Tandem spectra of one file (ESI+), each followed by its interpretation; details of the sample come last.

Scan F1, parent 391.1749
+++ 25-100%: 173.081 [C8H13O4+]
++ 5-25%: 101.060 [C5H9O2+] 111.044 [C6H7O2+] 129.055 [C6H9O3+] 155.070 [C8H11O3+] 245.138 [C12H21O5+ loss of C9H6O2]
+ 0-5%: 83.050 [C5H7O+] 149.023 391.173 [C21H27O7+ precursor]
Interpretation: Ion formula probably C21H27O7+. This ion alone may not settle the call. Confidence 0.76. Retention time: 6.2 min.

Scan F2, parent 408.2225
+++ 25-100%: 173.081 [C8H13O4+]
++ 5-25%: 101.060 [C5H9O2+] 111.044 [C6H7O2+] 129.055 [C6H9O3+] 155.070 [C8H11O3+] 245.138 [C12H21O5+ loss of C6H13NO4]
+ 0-5%: 373.186 [C18H29O8+ loss of H2O + NH3]
Interpretation: C18H34NO9+; most likely C18H30O9 as [M+NH4]+. No structure assigned. Confidence 1.00. Retention time: 6.3 min.

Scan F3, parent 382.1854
+++ 25-100%: 123.081 [C8H11O+] 163.112 [C11H15O+] 241.122 [C16H17O2+ loss of C3H11NO5] 273.149 [C17H21O3+ loss of C2H7NO4] 283.169 301.143 [C18H21O4+ loss of CH7NO3] 301.180 319.154 [C18H23O5+ loss of CH5NO2] 329.138 329.175 347.148 347.186 365.159 [C19H25O7+ loss of NH3]
++ 5-25%: 115.076 [C6H11O2+]
Interpretation: C19H28NO7+; most likely C19H24O7 as [M+NH4]+. No structure assigned. Confidence 0.96. Retention time: 6.3 min.

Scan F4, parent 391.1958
+++ 25-100%: 173.081 [C8H13O4+]
++ 5-25%: 101.060 [C5H9O2+] 111.044 [C6H7O2+] 129.055 [C6H9O3+] 155.070 [C8H11O3+] 245.138 [C12H21O5+ loss of C6H10O4]
+ 0-5%: 83.050
Interpretation: Composition C18H31O9+; not identified further. Confidence 1.00. Retention time: 6.3 min.

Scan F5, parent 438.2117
+++ 25-100%: 339.159 [C21H23O4+ loss of CH9NO4] 357.170 [C21H25O5+ loss of CH7NO3] 375.181 [C21H27O6+ loss of CH5NO2] 385.164 [C22H25O6+ loss of 2 H2O + NH3] 385.202 403.175 [C22H27O7+ loss of H2O + NH3] 421.188
++ 5-25%: 269.154 [C18H21O2+ loss of C4H11NO6] 311.165 [C20H23O3+ loss of C2H9NO5] 315.160 [C19H23O4+ loss of C3H9NO4] 329.175 [C20H25O4+ loss of C2H7NO4] 343.155 [C20H23O5+ loss of C2H9NO3] 357.207 403.213
Interpretation: C22H32NO8+; most likely C22H28O8 as [M+NH4]+. No structure assigned. Confidence 0.95. Retention time: 6.3 min.

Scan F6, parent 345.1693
+++ 25-100%: 155.070 [C8H11O3+ loss of C12H14O2] 163.112 [C11H15O+ loss of C9H10O4] 173.081 [C8H13O4+ loss of C12H12O] 199.112 [C14H15O+ loss of C6H10O4] 239.143 [C17H19O+ loss of C3H6O4] 267.138 [C18H19O2+ loss of C2H6O3] 281.154 [C19H21O2+ loss of CH2O2 + H2O] 299.165 [C19H23O3+ loss of CH2O2] 309.148 327.160 [C20H23O4+ loss of H2O] 345.170 [C20H25O5+ precursor]
++ 5-25%: 83.050 [C5H7O+] 211.148 [C16H19+ loss of C4H6O5] 253.159 [C18H21O+ loss of C2H4O4]
Interpretation: Composition C20H25O5+; not identified further. Confidence 1.00. Retention time: 6.3 min.

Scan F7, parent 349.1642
+++ 25-100%: 145.101 [C11H13+] 187.112 [C13H15O+ loss of C6H10O5] 243.138 [C16H19O2+ loss of C3H6O4] 257.154 [C17H21O2+ loss of C2H4O4] 267.138 [C18H19O2+ loss of CH6O4] 271.133 [C17H19O3+ loss of C2H6O3] 285.149 [C18H21O3+ loss of CH2O2 + H2O] 285.185 303.160 [C18H23O4+ loss of CH2O2] 313.144 [C19H21O4+ loss of 2 H2O] 313.180 331.154 [C19H23O5+ loss of H2O] 331.191 349.164 [C19H25O6+ precursor]
Interpretation: C19H25O6+; most likely C19H24O6 as [M+H]+. No structure assigned. Confidence 0.88. Retention time: 6.3 min.

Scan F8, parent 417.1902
+++ 25-100%: 155.070 [C8H11O3+] 173.081 [C8H13O4+] 217.107 [C10H17O5+] 345.154
++ 5-25%: 83.050 [C5H7O+] 101.060 [C5H9O2+] 111.044 [C6H7O2+] 127.075 [C7H11O2+] 129.055 [C6H9O3+] 417.190 [C23H29O7+ precursor]
+ 0-5%: 121.065 [C8H9O+] 135.080 371.186 399.180 [C23H27O6+ loss of H2O]
Interpretation: Composition C23H29O7+; not identified further. Confidence 0.98. Retention time: 6.3 min.

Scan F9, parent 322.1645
+++ 25-100%: 322.165 [C17H24NO5+ precursor]
++ 5-25%: 154.050 [C7H8NO3+ loss of C10H16O2] 168.065 [C8H10NO3+ loss of C9H14O2] 246.149 [C15H20NO2+ loss of C2H4O3] 276.159 [C16H22NO3+ loss of CH2O2]
+ 0-5%: 95.086 [C7H11+] 115.076 [C6H11O2+] 182.081 [C9H12NO3+ loss of C8H12O2] 209.068 [C10H11NO4+•] 216.101 [C13H14NO2+ loss of C4H10O3] 230.118 [C14H16NO2+ loss of C3H8O3] 244.133 [C15H18NO2+ loss of C2H6O3] 245.139 [C12H21O5+ loss of C5H3N] 304.156 [C17H22NO4+ loss of H2O]
Interpretation: C17H24NO5+; most likely C17H23NO5 as [M+H]+. No structure assigned. Confidence 0.95. Retention time: 6.3 min.

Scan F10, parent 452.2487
+++ 25-100%: 155.070 [C8H11O3+] 173.081 [C8H13O4+] 217.107 [C10H17O5+] 245.138 [C12H21O5+] 345.154
++ 5-25%: 83.050 [C5H7O+] 101.060 [C5H9O2+] 111.044 [C6H7O2+] 129.055 [C6H9O3+] 373.186 [C18H29O8+ loss of C2H9NO2] 417.213 [C20H33O9+ loss of H2O + NH3]
+ 0-5%: 199.096 [C10H15O4+]
Interpretation: C20H38NO10+; most likely C20H34O10 as [M+NH4]+. No structure assigned. Class: Carboxylic acids and derivatives. Confidence 0.99. Retention time: 6.4 min.

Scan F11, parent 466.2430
+++ 25-100%: 83.050 [C5H7O+] 122.060 [C7H8NO+] 466.243 [C24H36NO8+ precursor]
++ 5-25%: 150.091 [C9H12NO+] 168.102 [C9H14NO2+] 250.143 [C14H20NO3+] 366.191
+ 0-5%: 94.065 [C6H8N+] 122.096 [C8H12N+] 137.059 [C8H9O2+] 173.081 [C8H13O4+] 268.154 [C14H22NO4+ loss of C10H14O4] 338.159 384.201
Interpretation: Composition C24H36NO8+; not identified further. Confidence 0.92. Retention time: 6.4 min.

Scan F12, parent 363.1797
+++ 25-100%: 95.086 [C7H11+] 157.101 [C12H13+] 229.122 [C15H17O2+ loss of C5H10O4] 243.138 [C16H19O2+ loss of C4H8O4] 253.158 [C18H21O+ loss of C2H6O5] 257.154 [C17H21O2+ loss of C3H6O4] 271.169 [C18H23O2+ loss of C2H4O4] 281.153 285.149 [C18H21O3+ loss of C2H6O3] 299.164 [C19H23O3+ loss of CH2O2 + H2O] 317.175 [C19H25O4+ loss of CH2O2] 327.159 [C20H23O4+ loss of 2 H2O] 345.169 363.180 [C20H27O6+ precursor]
Interpretation: C20H27O6+; most likely C20H26O6 as [M+H]+. No structure assigned. Confidence 0.93. Retention time: 6.4 min.

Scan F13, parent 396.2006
+++ 25-100%: 297.149 [C19H21O3+ loss of CH9NO4] 315.159 [C19H23O4+ loss of CH7NO3] 333.170 [C19H25O5+ loss of CH5NO2] 343.154 [C20H23O5+ loss of 2 H2O + NH3] 361.164 [C20H25O6+ loss of H2O + NH3] 379.175 [C20H27O7+ loss of NH3]
++ 5-25%: 269.154 [C18H21O2+ loss of C2H9NO5] 273.149 [C17H21O3+ loss of C3H9NO4] 287.164 [C18H23O3+ loss of C2H7NO4] 301.143 [C18H21O4+ loss of C2H9NO3] 319.154 [C18H23O5+ loss of C2H7NO2] 325.144 [C20H21O4+ loss of H9NO3] 343.192 361.202
Interpretation: C20H30NO7+; most likely C20H26O7 as [M+NH4]+. No structure assigned. Confidence 0.95. Retention time: 6.4 min.

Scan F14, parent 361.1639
+++ 25-100%: 255.138 [C17H19O2+ loss of C3H6O4] 297.148 [C19H21O3+ loss of CH2O2 + H2O] 315.159 [C19H23O4+ loss of CH2O2] 343.154 [C20H23O5+ loss of H2O] 361.164 [C20H25O6+ precursor]
++ 5-25%: 175.075 [C11H11O2+ loss of C9H14O4] 227.107 [C15H15O2+ loss of C5H10O4] 227.143 [C16H19O+ loss of C4H6O5] 269.154 [C18H21O2+ loss of C2H4O4] 273.149 [C17H21O3+ loss of C3H4O3] 283.133 [C18H19O3+ loss of C2H6O3] 301.143 [C18H21O4+ loss of C2H4O2] 325.143 [C20H21O4+ loss of 2 H2O] 343.191
Interpretation: Composition C20H25O6+; not identified further. Confidence 1.00. Retention time: 6.5 min.

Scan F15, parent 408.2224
+++ 25-100%: 111.044 [C6H7O2+] 129.055 [C6H9O3+] 155.070 [C8H11O3+] 173.081 [C8H13O4+] 201.112 [C10H17O4+] 373.186 [C18H29O8+ loss of H2O + NH3]
++ 5-25%: 83.050 [C5H7O+] 101.060 [C5H9O2+] 147.065 [C6H11O4+] 183.102 [C10H15O3+] 227.127 245.138 [C12H21O5+ loss of C6H13NO4]
Interpretation: C18H34NO9+; most likely C18H30O9 as [M+NH4]+. No structure assigned. Confidence 1.00. Retention time: 6.5 min.
Candidates for C18H30O9 [M+NH4]+, with the chance of each: 13% O=C(O)CCCCC(=O)OCCCCOC(=O)CCCCC(=O)OCCO (in silico) | 87% something else

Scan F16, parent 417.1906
+++ 25-100%: 111.044 [C6H7O2+] 155.070 [C8H11O3+] 173.081 [C8H13O4+] 217.107 [C10H17O5+]
++ 5-25%: 83.050 [C5H7O+] 101.060 [C5H9O2+] 127.075 [C7H11O2+] 129.055 [C6H9O3+] 227.127 345.154
+ 0-5%: 113.060 147.065 [C6H11O4+] 183.102 [C10H15O3+] 199.096
Interpretation: Composition C23H29O7+; not identified further. Confidence 0.98. Retention time: 6.5 min.

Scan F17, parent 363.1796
+++ 25-100%: 229.122 [C15H17O2+ loss of C5H10O4] 257.153 [C17H21O2+ loss of C3H6O4] 271.169 [C18H23O2+ loss of C2H4O4] 281.154 [C19H21O2+ loss of CH6O4] 299.165 [C19H23O3+ loss of CH2O2 + H2O] 317.175 [C19H25O4+ loss of CH2O2] 327.160 [C20H23O4+ loss of 2 H2O] 345.170 [C20H25O5+ loss of H2O] 363.180 [C20H27O6+ precursor]
++ 5-25%: 95.086 [C7H11+] 107.086 [C8H11+] 239.143 [C17H19O+ loss of C3H8O5] 285.149 [C18H21O3+ loss of C2H6O3] 303.159 [C18H23O4+ loss of C2H4O2]
Interpretation: C20H27O6+; most likely C20H26O6 as [M+H]+. No structure assigned. Confidence 0.92. Retention time: 6.5 min.

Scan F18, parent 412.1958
+++ 25-100%: 171.117 [C13H15+] 255.138 [C17H19O2+ loss of C3H11NO6] 271.133 [C17H19O3+ loss of C3H11NO5] 289.144 [C17H21O4+ loss of C3H9NO4] 317.139 [C18H21O5+ loss of C2H9NO3] 331.153 331.191 333.170 [C19H25O5+ loss of CH5NO3] 349.165 [C19H25O6+ loss of CH5NO2] 359.148 359.186 377.159 [C20H25O7+ loss of H2O + NH3] 377.197 395.170 [C20H27O8+ loss of NH3]
Interpretation: C20H30NO8+; most likely C20H26O8 as [M+NH4]+. No structure assigned. Confidence 0.94. Retention time: 6.5 min.

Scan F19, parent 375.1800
+++ 25-100%: 311.165 [C20H23O3+ loss of CH2O2 + H2O] 329.175 [C20H25O4+ loss of CH2O2] 357.171 [C21H25O5+ loss of H2O] 375.180 [C21H27O6+ precursor]
++ 5-25%: 107.086 [C8H11+] 241.122 [C16H17O2+ loss of C5H10O4] 269.154 [C18H21O2+ loss of C3H6O4] 283.169 [C19H23O2+ loss of C2H4O4] 297.149 [C19H21O3+ loss of C2H6O3] 315.160 [C19H23O4+ loss of C2H4O2] 329.139 [C19H21O5+ loss of C2H6O] 339.160 [C21H23O4+ loss of 2 H2O] 357.132 357.207
Interpretation: Composition C21H27O6+; not identified further. Confidence 1.00. Retention time: 6.6 min.

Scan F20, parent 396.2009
+++ 25-100%: 273.149 [C17H21O3+ loss of C3H9NO4] 297.149 [C19H21O3+ loss of CH9NO4] 315.159 [C19H23O4+ loss of CH7NO3] 333.170 [C19H25O5+ loss of CH5NO2] 343.154 [C20H23O5+ loss of 2 H2O + NH3] 361.165 [C20H25O6+ loss of H2O + NH3] 379.176 [C20H27O7+ loss of NH3]
++ 5-25%: 187.112 [C13H15O+] 269.154 [C18H21O2+ loss of C2H9NO5] 287.164 [C18H23O3+ loss of C2H7NO4] 301.143 [C18H21O4+ loss of C2H9NO3] 319.154 [C18H23O5+ loss of C2H7NO2] 343.192 361.201
Interpretation: C20H30NO7+; most likely C20H26O7 as [M+NH4]+. No structure assigned. Confidence 0.93. Retention time: 6.6 min.

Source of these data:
Source given for the study: environmental samples
MS platform: Q Exactive
Preparation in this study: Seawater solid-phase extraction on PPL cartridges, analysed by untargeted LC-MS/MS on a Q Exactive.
Extract: PPL solid-phase extraction
Material: coastal sea water DOM
Dataset: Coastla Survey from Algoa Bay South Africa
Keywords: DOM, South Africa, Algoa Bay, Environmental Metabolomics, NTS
